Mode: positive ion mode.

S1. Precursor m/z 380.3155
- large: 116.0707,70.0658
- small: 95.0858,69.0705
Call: Ion formula C23H42NO3+; adduct and structure open. Likely class: Carboxylic acids and derivatives. Estimated probability 1.00. Retention time: 5.5 min.
Peak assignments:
m/z 70.0658 C4H8N+
m/z 116.0707 C5H10NO2+

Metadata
Sample origin: Homo sapiens
MS platform: Q-Exactive MS
Study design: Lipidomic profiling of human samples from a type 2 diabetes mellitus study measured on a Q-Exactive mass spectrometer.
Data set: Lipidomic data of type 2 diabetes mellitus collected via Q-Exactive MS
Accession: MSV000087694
